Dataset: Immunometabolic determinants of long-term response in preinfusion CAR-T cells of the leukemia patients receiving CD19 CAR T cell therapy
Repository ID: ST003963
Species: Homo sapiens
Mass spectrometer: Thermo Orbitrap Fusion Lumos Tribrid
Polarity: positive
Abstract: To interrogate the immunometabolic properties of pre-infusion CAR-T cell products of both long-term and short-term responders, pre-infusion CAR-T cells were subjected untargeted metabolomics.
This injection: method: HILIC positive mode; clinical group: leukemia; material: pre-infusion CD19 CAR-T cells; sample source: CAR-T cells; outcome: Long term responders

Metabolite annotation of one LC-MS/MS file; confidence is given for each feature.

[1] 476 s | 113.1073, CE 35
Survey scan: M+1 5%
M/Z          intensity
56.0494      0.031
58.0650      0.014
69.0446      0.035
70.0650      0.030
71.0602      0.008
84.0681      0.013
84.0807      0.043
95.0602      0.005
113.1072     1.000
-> [M+H]+ of 1,4-Diazabicyclo[2.2.2]octane (C6H12N2); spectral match. C1CN2CCN1CC2.
Annotated peaks: m/z 113.1072 C6H13N2+ precursor; m/z 84.0807 C5H10N+ loss of CH3N; m/z 70.0650 C4H8N+ loss of C2H5N; m/z 58.0650 C3H8N+ loss of C3H5N; m/z 56.0494 C3H6N+ loss of C3H7N

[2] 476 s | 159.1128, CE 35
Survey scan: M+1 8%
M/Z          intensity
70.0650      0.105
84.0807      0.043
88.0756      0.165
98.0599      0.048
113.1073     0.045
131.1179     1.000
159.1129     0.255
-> Ion formula C7H15N2O2+; adduct and structure open. Likely class: Diazinanes. Confidence 1.00.
Annotated peaks: m/z 159.1129 C7H15N2O2+ precursor; m/z 131.1179 C6H15N2O+ loss of CO; m/z 113.1073 C6H13N2+ loss of CH2O2; m/z 98.0599 C5H8NO+ loss of C2H7NO; m/z 88.0756 C4H10NO+ loss of C3H5NO; m/z 84.0807 C5H10N+ loss of C2H5NO2; m/z 70.0650 C4H8N+ loss of C3H7NO2

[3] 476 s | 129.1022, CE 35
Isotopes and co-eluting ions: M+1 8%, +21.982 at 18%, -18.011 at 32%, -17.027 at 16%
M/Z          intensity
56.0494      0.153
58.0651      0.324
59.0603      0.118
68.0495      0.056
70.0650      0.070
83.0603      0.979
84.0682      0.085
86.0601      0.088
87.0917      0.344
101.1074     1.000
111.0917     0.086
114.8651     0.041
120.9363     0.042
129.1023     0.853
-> Ion C6H13N2O+, likely [M+H]+ of C6H12N2O; structure open. Confidence 0.84.
Annotated peaks: m/z 129.1023 C6H13N2O+ precursor; m/z 111.0917 C6H11N2+ loss of H2O; m/z 101.1074 C5H13N2+ loss of CO; m/z 87.0917 C4H11N2+ loss of C2H2O; m/z 86.0601 C4H8NO+ loss of C2H5N; m/z 83.0603 C4H7N2+ loss of C2H6O; m/z 70.0650 C4H8N+ loss of C2H5NO; m/z 68.0495 C4H6N+ loss of C2H7NO; m/z 59.0603 C2H7N2+ loss of C4H6O; m/z 58.0651 C3H8N+ loss of C3H5NO; m/z 56.0494 C3H6N+ loss of C3H7NO

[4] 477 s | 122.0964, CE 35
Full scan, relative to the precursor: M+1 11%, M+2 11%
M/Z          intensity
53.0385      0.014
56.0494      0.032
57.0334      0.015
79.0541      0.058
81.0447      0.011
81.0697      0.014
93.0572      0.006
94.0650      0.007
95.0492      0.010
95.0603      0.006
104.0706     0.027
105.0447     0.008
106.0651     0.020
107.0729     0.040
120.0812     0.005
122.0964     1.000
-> Ion C8H12N+, likely [M+H]+ of C8H11N; structure open. Confidence 0.97.
Chance of each structure for C8H11N [M+H]+: 2,4,6-Trimethylpyridine, Cc1cc(C)nc(C)c1, p=41%; 2,3,6-trimethylpyridine, Cc1ccc(C)c(C)n1, p=6%; not listed, p=53%
Annotated peaks: m/z 122.0964 C8H12N+ precursor; m/z 107.0729 C7H9N+•; m/z 106.0651 C7H8N+ loss of CH4; m/z 94.0650 C6H8N+ loss of C2H4; m/z 81.0697 C6H9+ loss of C2H3N; m/z 79.0541 C6H7+ loss of C2H5N; m/z 56.0494 C3H6N+ loss of C5H6; m/z 53.0385 C4H5+ loss of C4H7N

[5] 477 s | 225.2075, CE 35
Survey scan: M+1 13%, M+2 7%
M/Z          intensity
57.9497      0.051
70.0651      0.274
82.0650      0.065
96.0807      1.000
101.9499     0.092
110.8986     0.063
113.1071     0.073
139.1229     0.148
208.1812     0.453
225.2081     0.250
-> Ion C12H25N4+, likely [M+H]+ of C12H24N4; structure open. Confidence 0.91.
Chance of each structure for C12H24N4 [M+H]+: CC1CC2NC(C)NC3NC(C)CC(N1)C23, p=14%; 5,12-dimethyl-1,4,8,11-tetrazacyclotetradeca-4,11-diene, CC1=NCCNCCC(C)=NCCNCC1, p=10%; CC1CC2NC(C)CC3NC(C)CC(N1)N32, p=4%; not listed, p=72%
Annotated peaks: m/z 225.2081 C12H25N4+ precursor; m/z 208.1812 C12H22N3+ loss of NH3; m/z 139.1229 C8H15N2+ loss of C4H10N2; m/z 113.1071 C6H13N2+; m/z 96.0807 C6H10N+; m/z 82.0650 C5H8N+; m/z 70.0651 C4H8N+

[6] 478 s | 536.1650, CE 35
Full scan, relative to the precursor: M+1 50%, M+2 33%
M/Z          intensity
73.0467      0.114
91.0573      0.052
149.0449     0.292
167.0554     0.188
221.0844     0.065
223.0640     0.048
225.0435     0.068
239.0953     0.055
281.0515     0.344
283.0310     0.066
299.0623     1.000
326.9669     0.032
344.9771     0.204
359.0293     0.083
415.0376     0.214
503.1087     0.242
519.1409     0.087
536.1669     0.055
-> Unknown.

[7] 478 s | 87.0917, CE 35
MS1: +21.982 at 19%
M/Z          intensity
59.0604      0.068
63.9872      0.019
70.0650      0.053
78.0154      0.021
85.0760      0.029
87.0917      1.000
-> Ion formula C4H11N2+; adduct and structure open. Confidence 1.00.
Annotated peaks: m/z 87.0917 C4H11N2+ precursor; m/z 70.0650 C4H8N+ loss of NH3; m/z 59.0604 C2H7N2+ loss of C2H4

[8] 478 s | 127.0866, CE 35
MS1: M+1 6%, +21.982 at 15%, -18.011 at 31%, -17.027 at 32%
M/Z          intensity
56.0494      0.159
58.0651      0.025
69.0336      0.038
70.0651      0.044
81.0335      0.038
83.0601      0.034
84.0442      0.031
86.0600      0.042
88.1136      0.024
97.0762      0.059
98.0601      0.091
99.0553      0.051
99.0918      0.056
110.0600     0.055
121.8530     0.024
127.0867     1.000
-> Ion formula C6H11N2O+; adduct and structure open. Confidence 1.00.
Annotated peaks: m/z 127.0867 C6H11N2O+ precursor; m/z 110.0600 C6H8NO+ loss of NH3; m/z 99.0918 C5H11N2+ loss of CO; m/z 99.0553 C4H7N2O+ loss of C2H4; m/z 98.0601 C5H8NO+ loss of CH3N; m/z 97.0762 C5H9N2+ loss of CH2O; m/z 86.0600 C4H8NO+ loss of C2H3N; m/z 84.0442 C4H6NO+ loss of C2H5N; m/z 83.0601 C4H7N2+ loss of C2H4O; m/z 81.0335 C5H5O+ loss of CH6N2; m/z 70.0651 C4H8N+ loss of C2H3NO; m/z 69.0336 C4H5O+ loss of C2H6N2; m/z 58.0651 C3H8N+ loss of C3H3NO; m/z 56.0494 C3H6N+ loss of C3H5NO

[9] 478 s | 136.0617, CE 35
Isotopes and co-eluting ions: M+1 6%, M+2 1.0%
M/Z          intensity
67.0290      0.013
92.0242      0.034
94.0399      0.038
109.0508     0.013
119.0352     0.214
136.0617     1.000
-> Adenine, C5H5N5, [M+H]+, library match (level 2). SMILES Nc1ncnc2[nH]cnc12.
Annotated peaks: m/z 136.0617 C5H6N5+ precursor; m/z 119.0352 C5H3N4+ loss of NH3; m/z 109.0508 C4H5N4+ loss of HCN; m/z 94.0399 C4H4N3+ loss of CH2N2; m/z 92.0242 C4H2N3+ loss of CH4N2; m/z 67.0290 C3H3N2+ loss of C2H3N3

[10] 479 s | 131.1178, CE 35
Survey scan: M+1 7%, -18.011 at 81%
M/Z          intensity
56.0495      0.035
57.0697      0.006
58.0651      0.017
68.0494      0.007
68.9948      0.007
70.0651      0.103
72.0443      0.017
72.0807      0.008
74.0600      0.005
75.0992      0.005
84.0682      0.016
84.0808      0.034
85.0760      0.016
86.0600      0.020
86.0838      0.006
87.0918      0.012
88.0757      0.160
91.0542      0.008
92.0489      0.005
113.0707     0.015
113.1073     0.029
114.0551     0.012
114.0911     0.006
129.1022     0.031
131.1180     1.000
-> [M+H]+ of C6H14N2O. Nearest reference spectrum 1-Piperazineethanol, OCCN1CCNCC1; the fit is partial, so an isomer is as likely.
Annotated peaks: m/z 131.1180 C6H15N2O+ precursor; m/z 113.1073 C6H13N2+ loss of H2O; m/z 88.0757 C4H10NO+ loss of C2H5N; m/z 84.0808 C5H10N+ loss of CH5NO; m/z 70.0651 C4H8N+ loss of C2H7NO; m/z 58.0651 C3H8N+ loss of C3H7NO; m/z 56.0495 C3H6N+ loss of C3H9NO

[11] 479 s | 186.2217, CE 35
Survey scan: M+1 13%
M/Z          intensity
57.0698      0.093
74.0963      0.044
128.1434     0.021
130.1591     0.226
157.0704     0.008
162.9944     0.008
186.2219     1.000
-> Ion formula C12H28N+; adduct and structure open. Likely class: Organonitrogen compounds. Confidence 1.00.
Annotated peaks: m/z 186.2219 C12H28N+ precursor; m/z 130.1591 C8H20N+ loss of C4H8; m/z 128.1434 C8H18N+ loss of C4H10; m/z 74.0963 C4H12N+; m/z 57.0698 C4H9+

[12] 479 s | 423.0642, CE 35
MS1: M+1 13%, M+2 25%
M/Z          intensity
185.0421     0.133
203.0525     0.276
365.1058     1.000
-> Unassigned.
